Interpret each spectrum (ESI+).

{"spectrum": 1, "parent_mz": 390.1910, "z": "1+", "moz": [55.0548, 59.0496, 71.0859, 83.0493, 101.0599, 149.0234, 187.0390, 188.0423], "int": [1, 1, 2, 13, 17, 15, 100, 5], "label": ["", "", "", "C5H7O+", "C5H9O2+", "C8H5O3+", "C11H7O3+", ""]}
Annotation: The ion is C21H28NO6+. Estimated probability 0.99. Eluted at 452 s.

{"spectrum": 2, "parent_mz": 380.1338, "z": "1+", "moz": [123.0434, 137.0598, 138.0631, 243.0648, 255.0645, 256.0725, 257.0438, 271.0598, 272.0676, 273.0713, 287.0909, 288.0943, 299.0544, 300.0579, 331.0811, 332.0847], "int": [1, 44, 7, 1, 2, 4, 2, 10, 44, 5, 65, 7, 100, 10, 32, 3], "label": ["", "", "", "C14H11O4+ (C4H11NO4 lost)", "C15H11O4+ (C3H11NO4 lost)", "", "", "C15H11O5+ (C3H11NO3 lost)", "C15H12O5+•", "", "C16H15O5+ (C2H7NO3 lost)", "", "C16H11O6+ (C2H11NO2 lost)", "", "C17H15O7+ (CH7NO lost)", ""]}
Annotation: Tentative: methyl asterrate (C18H18O8, [M+NH4]+), c1(C(=O)OC)c(O)cc(C)cc1Oc1c(OC)cc(O)cc1C(=O)OC, or a close isomer. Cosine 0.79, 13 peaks. Eluted at 430 s.

{"spectrum": 3, "parent_mz": 428.1704, "z": "1+", "moz": [61.0269, 76.9610, 93.0705, 95.0493, 96.0844, 105.0336, 107.0856, 109.0647, 117.0703, 121.0651, 135.0804, 136.0884, 145.0650, 146.0724, 153.0905, 163.0754, 164.0797, 181.0859, 185.0225, 203.0339, 204.0374, 215.0344, 313.0711, 337.1069, 347.0927, 365.1021, 366.1061, 383.1132, 384.1162], "int": [1, 2, 1, 2, 1, 2, 13, 2, 3, 2, 54, 12, 23, 2, 1, 100, 8, 29, 2, 86, 3, 9, 3, 8, 8, 11, 2, 18, 3], "label": ["", "", "", "", "", "", "C8H11+", "", "", "", "C9H11O+", "C9H12O+•", "C10H9O+", "", "", "C10H11O2+", "", "C10H13O3+", "", "C11H7O4+", "", "C12H7O4+", "", "C20H17O5+ (C3H9NO2 lost)", "C21H15O5+ (C2H11NO2 lost)", "C21H17O6+ (C2H9NO lost)", "", "C21H19O7+ (C2H7N lost)", ""]}
Annotation: The ion is C23H26NO7+. Estimated probability 0.99. Eluted at 451 s.

{"spectrum": 4, "parent_mz": 347.1855, "z": "1+", "moz": [54.9830, 71.0858, 94.1114, 99.0806, 149.1322, 163.0760, 173.0606, 187.0387, 189.0533, 201.0548, 203.0701, 217.0502, 227.1071, 231.1381, 241.0866, 243.1013, 249.1512, 257.1175, 259.0966, 273.1125, 347.1839], "int": [6, 92, 7, 72, 7, 9, 8, 100, 9, 15, 9, 13, 14, 11, 58, 9, 9, 9, 45, 11, 76], "label": ["", "C5H11+", "", "C6H11O+", "C11H17+ (C9H10O5 lost)", "C10H11O2+ (C10H16O3 lost)", "C11H9O2+ (C9H18O3 lost)", "C11H7O3+ (C9H20O2 lost)", "", "C12H9O3+ (C8H18O2 lost)", "C12H11O3+ (C8H16O2 lost)", "C12H9O4+ (C8H18O lost)", "C15H15O2+ (C5H12O3 lost)", "C15H19O2+ (C5H8O3 lost)", "", "C15H15O3+ (C5H12O2 lost)", "", "C16H17O3+ (C4H10O2 lost)", "C15H15O4+ (C5H12O lost)", "C16H17O4+ (C4H10O lost)", "C20H27O5+ (precursor)"]}
Annotation: The ion is C20H27O5+. Estimated probability 0.94. Eluted at 450 s.

{"spectrum": 5, "parent_mz": 353.1958, "z": "1+", "moz": [57.0704, 69.0339, 71.0494, 81.0702, 85.1013, 95.0856, 113.0961, 131.0856, 135.0440, 147.0441, 149.0598, 149.0961, 155.1431, 159.0805, 161.0599, 165.0547, 173.0597, 177.0910, 191.0706, 195.0654, 195.1015, 205.0861, 211.0595, 215.0108, 223.0967, 224.1016, 271.1689, 279.1951, 289.1795, 290.1844, 307.1895, 317.1744, 325.2006, 326.2059, 335.1849, 353.1956], "int": [6, 5, 10, 5, 26, 9, 23, 6, 5, 16, 12, 6, 50, 14, 48, 17, 6, 25, 6, 15, 18, 9, 5, 5, 100, 9, 22, 16, 58, 6, 18, 22, 34, 7, 27, 35], "label": ["C4H9+", "C4H5O+", "C4H7O+", "C6H9+", "C6H13+", "C7H11+", "C7H13O+", "C10H11+", "C8H7O2+", "C9H7O2+", "C9H9O2+", "C10H13O+", "C10H19O+ (C9H10O5 lost)", "C11H11O+ (C8H18O5 lost)", "C10H9O2+ (C9H20O4 lost)", "C9H9O3+ (C10H20O3 lost)", "C11H9O2+ (C8H20O4 lost)", "C11H13O2+ (C8H16O4 lost)", "C11H11O3+ (C8H18O3 lost)", "C10H11O4+ (C9H18O2 lost)", "C11H15O3+ (C8H14O3 lost)", "C12H13O3+ (C7H16O3 lost)", "C10H11O5+ (C9H18O lost)", "", "C12H15O4+ (C7H14O2 lost)", "", "C18H23O2+ (CH6O4 lost)", "C17H27O3+ (C2H2O3 lost)", "C18H25O3+ (CH2O2 + H2O lost)", "", "C18H27O4+ (CH2O2 lost)", "C19H25O4+ (2 H2O lost)", "C18H29O5+ (CO lost)", "", "C19H27O5+ (H2O lost)", "C19H29O6+ (precursor)"]}
Annotation: The ion is C19H29O6+. Estimated probability 0.98. Eluted at 433 s.

{"spectrum": 6, "parent_mz": 578.3553, "z": "1+", "moz": [58.0656, 70.0654, 71.0495, 86.0602, 86.0965, 100.0393, 114.0551, 114.0912, 115.0583, 126.1279, 141.0543, 150.0916, 153.0550, 157.0974, 166.0863, 168.1020, 170.0812, 175.1079, 178.0864, 179.0899, 196.0969, 199.1442, 210.1490, 239.1390, 255.1340, 263.1749, 267.1338, 324.1916, 352.1859, 352.2237, 380.2178, 437.2762, 438.2797, 465.2710, 466.2741, 578.3556], "int": [38, 5, 2, 28, 23, 4, 100, 2, 2, 3, 2, 4, 2, 39, 8, 10, 6, 21, 96, 5, 18, 18, 5, 10, 17, 4, 7, 14, 3, 13, 3, 58, 7, 55, 7, 15], "label": ["C3H8N+", "C4H8N+", "C4H7O+", "C4H8NO+", "C5H12N+", "C4H6NO2+", "C5H8NO2+", "C6H12NO+", "", "C8H16N+", "C7H9O3+", "C9H12NO+", "C8H9O3+", "C7H13N2O2+", "C9H12NO2+", "C9H14NO2+", "C8H12NO3+", "C7H15N2O3+", "C10H12NO2+", "", "C10H14NO3+", "C10H19N2O2+", "C12H20NO2+", "C12H19N2O3+", "C12H19N2O4+", "C15H23N2O2+", "C13H19N2O4+", "C16H26N3O4+", "C17H26N3O5+", "C18H30N3O4+", "C19H30N3O5+ (C10H18N2O2 lost)", "C22H37N4O5+ (C7H11NO2 lost)", "", "C23H37N4O6+ (C6H11NO lost)", "", "C29H48N5O7+ (precursor)"]}
Annotation: Level 2: destruxin A | C29H47N5O7 | [M+H]+ | C=CCC1OC(=O)CCNC(=O)C(C)N(C)C(=O)C(C(C)C)N(C)C(=O)C(C(C)CC)NC(=O)C2CCCN2C1=O Stereochemistry is not determined. (Organic acids and derivatives / Peptidomimetics). Eluted at 439 s.

{"spectrum": 7, "parent_mz": 394.1133, "z": "1+", "moz": [57.0700, 101.0405, 147.0440, 161.1578, 191.0702, 204.1030, 273.0753, 274.0785, 301.0705, 315.3212, 320.8487, 327.0500, 333.0979, 345.0616, 377.0854], "int": [4, 5, 45, 5, 6, 10, 68, 7, 100, 6, 6, 90, 10, 60, 7], "label": ["C4H9+", "", "C9H7O2+", "", "C11H11O3+", "C12H14NO2+ (C6H6O7 lost)", "C15H13O5+ (C3H7NO4 lost)", "", "C16H13O6+ (C2H7NO3 lost)", "", "", "C17H11O7+ (CH9NO2 lost)", "C17H17O7+ (CH3NO2 lost)", "C17H13O8+ (CH7NO lost)", "C18H17O9+ (NH3 lost)"]}
Annotation: Ion C18H20NO9+, likely [M+NH4]+ of C18H16O9; structure open. Estimated probability 0.96. Eluted at 450 s.

{"spectrum": 8, "parent_mz": 305.2008, "z": "1+", "moz": [113.0598, 165.1025, 211.1078, 221.1076, 222.1109, 235.1234, 236.1307, 237.1349, 278.1866, 305.2008], "int": [1, 1, 3, 49, 5, 3, 8, 1, 1, 100], "label": ["", "", "", "C15H13N2+ (C6H12 lost)", "", "C16H15N2+ (C5H10 lost)", "C16H16N2+•", "", "", "C21H25N2+ (precursor)"]}
Annotation: Precursor ion composition C21H25N2+; no structure assigned. Eluted at 445 s.

{"spectrum": 9, "parent_mz": 558.4200, "z": "1+", "moz": [57.0340, 59.0496, 60.0533, 99.0805, 101.0962, 115.0752, 117.0911, 175.1333, 233.1749, 447.3500, 448.7558, 493.6021], "int": [8, 100, 1, 1, 1, 4, 39, 13, 4, 2, 1, 1], "label": ["C3H5O+", "C3H7O+", "", "", "", "", "C6H13O2+", "C9H19O3+", "C12H25O4+", "", "", ""]}
Annotation: PPG (9), CC(O)COC(C)COC(C)COC(C)COC(C)COC(C)COC(C)COC(C)COC(C)CO; C27H56O10, [M+NH4]+. No standard was run. Likely class: Organooxygen compounds. Estimated probability 0.97. Eluted at 438 s.
Candidates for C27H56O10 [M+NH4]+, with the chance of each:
- PPG (9), CC(O)COC(C)COC(C)COC(C)COC(C)COC(C)COC(C)COC(C)COC(C)CO (0.97)
- something else (0.03)

{"spectrum": 10, "parent_mz": 377.0869, "z": "1+", "moz": [135.0441, 230.0579, 231.0645, 241.0496, 243.0650, 245.0809, 257.0810, 258.0522, 259.0594, 269.0443, 271.0605, 273.0755, 274.0786, 275.0545, 284.0315, 299.0554, 301.0701, 302.0735, 303.0486, 313.0345, 327.0497, 328.0526, 333.0964, 345.0607, 346.0641, 377.0875], "int": [1, 3, 2, 1, 4, 11, 2, 8, 2, 11, 2, 71, 7, 2, 2, 3, 100, 10, 3, 1, 93, 9, 5, 23, 3, 1], "label": ["", "", "", "", "", "C14H13O4+ (C4H4O5 lost)", "", "", "", "C15H9O5+ (C3H8O4 lost)", "", "C15H13O5+ (C3H4O4 lost)", "", "", "", "", "C16H13O6+ (C2H4O3 lost)", "", "", "", "C17H11O7+ (CH6O2 lost)", "", "C17H17O7+ (CO2 lost)", "C17H13O8+ (CH4O lost)", "", "C18H17O9+ (precursor)"]}
Annotation: The ion is C18H17O9+. Estimated probability 0.99. Eluted at 449 s.

{"spectrum": 11, "parent_mz": 203.1796, "z": "1+", "moz": [55.0548, 57.0704, 67.0546, 69.0702, 81.0700, 83.0856, 84.9598, 91.0544, 93.0699, 95.0856, 97.1015, 102.9705, 105.0700, 106.0736, 107.0857, 109.1013, 119.0856, 120.0888, 121.1013, 123.1167, 133.1012, 134.1047, 135.1171, 139.9822, 145.1012, 147.1169, 148.1203, 160.1245, 161.1326, 162.1366, 162.9733, 175.1480, 180.9842, 182.0204, 189.0304, 203.1796], "int": [5, 6, 3, 8, 19, 5, 30, 5, 5, 37, 2, 5, 74, 2, 11, 30, 42, 1, 16, 9, 59, 2, 2, 2, 2, 81, 5, 2, 27, 1, 7, 21, 18, 1, 3, 100], "label": ["C4H7+ (C11H16 lost)", "C4H9+ (C11H14 lost)", "", "C5H9+ (C10H14 lost)", "C6H9+ (C9H14 lost)", "C6H11+ (C9H12 lost)", "", "C7H7+ (C8H16 lost)", "C7H9+ (C8H14 lost)", "C7H11+ (C8H12 lost)", "", "", "C8H9+ (C7H14 lost)", "", "C8H11+ (C7H12 lost)", "C8H13+ (C7H10 lost)", "C9H11+ (C6H12 lost)", "", "C9H13+ (C6H10 lost)", "C9H15+ (C6H8 lost)", "C10H13+ (C5H10 lost)", "", "", "", "", "C11H15+ (C4H8 lost)", "", "", "C12H17+ (C3H6 lost)", "", "", "C13H19+ (C2H4 lost)", "", "", "", "C15H23+ (precursor)"]}
Annotation: The ion is C15H23+. Estimated probability 1.00. Eluted at 444 s.

{"spectrum": 12, "parent_mz": 1172.7291, "z": "1+", "moz": [58.0656, 70.0653, 86.0602, 86.0966, 114.0551, 114.0909, 115.0584, 142.0859, 150.0915, 157.0973, 166.0865, 168.1019, 170.0811, 175.1080, 178.0865, 179.0897, 196.0970, 199.1443, 210.1488, 227.1403, 238.1068, 239.1392, 255.1340, 263.1751, 267.1336, 324.1917, 352.1863, 352.2241, 380.2182, 437.2761, 438.2798, 465.2711, 466.2747, 550.3608, 578.3557, 579.3585], "int": [19, 2, 25, 19, 100, 2, 2, 1, 2, 25, 5, 4, 3, 14, 57, 3, 12, 15, 4, 2, 1, 5, 14, 3, 5, 14, 3, 10, 2, 52, 6, 43, 5, 1, 66, 10], "label": ["C3H8N+", "", "C4H8NO+", "C5H12N+", "C5H8NO2+", "", "", "", "", "C7H13N2O2+", "C9H12NO2+", "C9H14NO2+", "", "C7H15N2O3+", "C10H12NO2+", "", "C10H14NO3+", "C10H19N2O2+", "", "", "", "C12H19N2O3+", "C12H19N2O4+", "", "C13H19N2O4+", "", "", "", "", "", "", "", "", "", "", ""]}
Annotation: Best ion formula, uncertain: C58H98N11O14+. Likely class: Peptidomimetics. Estimated probability 0.89. Eluted at 440 s.

{"spectrum": 13, "parent_mz": 454.2445, "z": "1+", "moz": [83.0492, 93.0701, 95.0855, 143.0853, 145.1016, 157.1011, 159.0795, 171.1165, 181.1014, 185.1324, 223.1483, 225.1639, 235.1482, 241.1592, 251.1427, 253.1583, 263.1415, 269.1541, 281.1534, 283.1682, 297.1481, 298.1510, 299.1645, 301.1446, 309.1484, 315.1584, 317.1404, 327.1598, 329.1747, 341.1737, 347.1859, 359.1859, 360.1859, 377.1965, 378.2006, 447.3462], "int": [3, 3, 2, 2, 2, 2, 2, 3, 3, 11, 14, 7, 3, 12, 2, 4, 2, 4, 37, 3, 69, 8, 4, 2, 4, 10, 2, 3, 10, 8, 4, 42, 7, 100, 14, 4], "label": ["", "", "", "", "", "", "", "", "", "C14H17+", "C17H19+", "C17H21+", "", "C17H21O+", "", "", "", "", "", "", "", "", "", "", "C20H21O3+ (C3H15NO5 lost)", "", "", "", "C20H25O4+ (C3H11NO4 lost)", "C21H25O4+ (C2H11NO4 lost)", "C20H27O5+ (C3H9NO3 lost)", "C21H27O5+ (C2H9NO3 lost)", "", "C21H29O6+ (C2H7NO2 lost)", "", ""]}
Annotation: Ion C23H36NO8+, likely [M+NH4]+ of C23H32O8; structure open. Estimated probability 0.91. Eluted at 438 s.

{"spectrum": 14, "parent_mz": 392.2064, "z": "1+", "moz": [123.0441, 124.0474, 149.0598, 163.0754, 187.1118, 188.1149, 205.1224, 206.1259, 297.1478, 315.1585, 316.1624], "int": [100, 5, 5, 9, 14, 1, 13, 1, 2, 19, 3], "label": ["C7H7O2+", "", "C9H9O2+", "C10H11O2+", "C13H15O+", "", "C13H17O2+ (C8H13NO4 lost)", "", "C19H21O3+ (C2H9NO3 lost)", "C19H23O4+ (C2H7NO2 lost)", ""]}
Annotation: Neutral formula C21H26O6 ([M+NH4]+); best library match 1,7-bis(3,4-dihydroxyphenyl)heptan-3-yl acetate, SMILES CC(=O)OC(CCCCc1ccc(O)c(O)c1)CCc1ccc(O)c(O)c1. (Phenylpropanoids and polyketides > Diarylheptanoids). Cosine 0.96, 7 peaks. Eluted at 430 s.

{"spectrum": 15, "parent_mz": 388.1753, "z": "1+", "moz": [89.0597, 103.0543, 117.0704, 123.0440, 124.0479, 125.0968, 131.0492, 135.0443, 143.0497, 145.0648, 149.0598, 150.0638, 155.0858, 157.0654, 161.0600, 163.0755, 165.0546, 173.0598, 175.0755, 176.0835, 183.0807, 187.0752, 189.0910, 201.0910, 247.1132, 265.1221, 275.1068, 283.1332, 293.1161, 296.0562, 311.1273, 325.0677, 326.0720, 327.0735, 328.0752, 358.1075], "int": [2, 8, 3, 96, 4, 3, 45, 7, 3, 8, 100, 6, 5, 5, 10, 25, 11, 7, 23, 5, 12, 6, 10, 22, 4, 6, 5, 4, 7, 3, 5, 2, 4, 19, 6, 8], "label": ["", "C8H7+", "", "C7H7O2+", "", "", "C9H7O+", "C8H7O2+", "", "C10H9O+", "C9H9O2+", "", "C12H11+", "C11H9O+", "C10H9O2+", "C10H11O2+", "C9H9O3+", "C11H9O2+", "C11H11O2+", "", "C13H11O+", "C12H11O2+", "C12H13O2+ (C9H13NO4 lost)", "C13H13O2+ (C8H13NO4 lost)", "", "C18H17O2+ (C3H9NO4 lost)", "C19H15O2+ (C2H11NO4 lost)", "C18H19O3+ (C3H7NO3 lost)", "C19H17O3+ (C2H9NO3 lost)", "", "C19H19O4+ (C2H7NO2 lost)", "", "", "", "", ""]}
Annotation: Ion C21H26NO6+, likely [M+NH4]+ of C21H22O6; structure open. Estimated probability 0.96. Eluted at 432 s.

{"spectrum": 16, "parent_mz": 302.2469, "z": "1+", "moz": [67.0546, 80.0497, 81.0701, 91.0542, 95.0491, 95.0855, 105.0700, 107.0854, 119.0856, 120.0807, 121.1012, 137.0596, 159.1163, 170.1906, 237.9080, 284.2371, 285.2409, 302.2473], "int": [1, 1, 1, 15, 1, 1, 3, 2, 1, 1, 2, 1, 1, 2, 1, 12, 1, 100], "label": ["C5H7+", "C5H6N+", "C6H9+", "C7H7+", "C6H7O+", "C7H11+", "C8H9+ (C12H23NO lost)", "C8H11+ (C12H21NO lost)", "", "", "C9H13+ (C11H19NO lost)", "", "", "C11H24N+ (C9H8O lost)", "", "C20H30N+ (H2O lost)", "", "C20H32NO+ (precursor)"]}
Annotation: The ion is C20H32NO+. Estimated probability 0.97. Eluted at 452 s.

{"spectrum": 17, "parent_mz": 383.1132, "z": "1+", "moz": [51.0293, 59.0499, 67.0546, 79.0545, 91.0551, 93.0703, 95.0493, 97.0286, 105.0704, 107.0855, 109.0653, 111.0442, 117.0698, 121.0652, 123.0450, 123.0808, 135.0804, 136.0888, 145.0649, 146.0730, 153.0911, 163.0756, 164.0808, 168.1047, 175.0401, 181.0862, 185.0233, 201.0188, 203.0339, 204.0379, 215.0341, 231.1369, 337.1083, 347.0925], "int": [1, 2, 2, 3, 2, 3, 4, 2, 2, 20, 8, 3, 15, 7, 2, 2, 92, 20, 24, 7, 2, 97, 8, 2, 2, 20, 3, 7, 100, 7, 13, 2, 3, 4], "label": ["", "", "", "", "", "C7H9+", "C6H7O+", "C5H5O2+", "", "C8H11+", "C7H9O+", "C6H7O2+", "C9H9+", "C8H9O+", "", "", "C9H11O+", "C9H12O+•", "C10H9O+", "", "C9H13O2+", "C10H11O2+", "", "", "", "C10H13O3+", "", "", "C11H7O4+ (C10H12O3 lost)", "", "C12H7O4+ (C9H12O3 lost)", "", "C20H17O5+ (CH2O2 lost)", "C21H15O5+ (2 H2O lost)"]}
Annotation: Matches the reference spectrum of 9-[[3-methyl-3-[(4-methyl-5-oxo-2H-furan-2-yl)methyl]oxiran-2-yl]methoxy]furo[3,2-g]chromen-7-one. Formula C21H18O7, ion [M+H]+, structure c12ccc(=O)oc1c(OCC1OC1(C)CC1C=C(C)C(=O)O1)c1occc1c2. Belongs to Phenylpropanoids and polyketides / Coumarins and derivatives. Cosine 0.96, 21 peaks. Eluted at 452 s.

{"spectrum": 18, "parent_mz": 457.1757, "z": "1+", "moz": [69.0338, 91.0542, 120.0810, 125.0234, 126.0266, 126.0549, 155.0489, 160.0757, 187.0753, 201.0915, 202.0861, 214.0862, 227.0678, 229.0974, 230.1005, 244.0967, 245.1005, 256.0972, 266.0797, 280.0964, 290.1056, 304.1323, 306.1019, 310.1078, 331.1448, 334.0958, 335.1011, 351.0985, 365.1135, 366.1209, 381.1605, 383.1389, 396.1590, 397.1559, 425.1494, 457.1757], "int": [5, 5, 2, 100, 3, 2, 1, 20, 3, 2, 6, 14, 2, 86, 6, 17, 1, 1, 1, 3, 2, 3, 1, 1, 1, 2, 1, 2, 4, 9, 3, 1, 1, 3, 4, 96], "label": ["C4H5O+", "C7H7+", "", "C6H5O3+", "", "", "", "C10H10NO+", "", "", "C12H12NO2+", "C13H12NO2+", "", "C13H13N2O2+", "", "C14H14NO3+", "", "", "", "", "", "", "", "", "", "", "", "", "", "", "", "", "", "", "", "C27H25N2O5+ (precursor)"]}
Annotation: Ion C27H25N2O5+, likely [M+H]+ of C27H24N2O5; structure open. Likely class: Kavalactones. Estimated probability 0.94. Eluted at 452 s.
Candidates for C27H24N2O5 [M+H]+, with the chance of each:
- Aspernigrin B, COc1cc(C(Cc2ccccc2)n2cc(C(N)=O)c(=O)cc2Cc2ccccc2)oc(=O)c1 (0.70)
- something else (0.30)

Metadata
MS platform: Q-Exactive plus
Sample: run type: standard; material: NIH standard mixture; dose: concentration level 1; method: MS1 resolution 17K, TOP8
Title: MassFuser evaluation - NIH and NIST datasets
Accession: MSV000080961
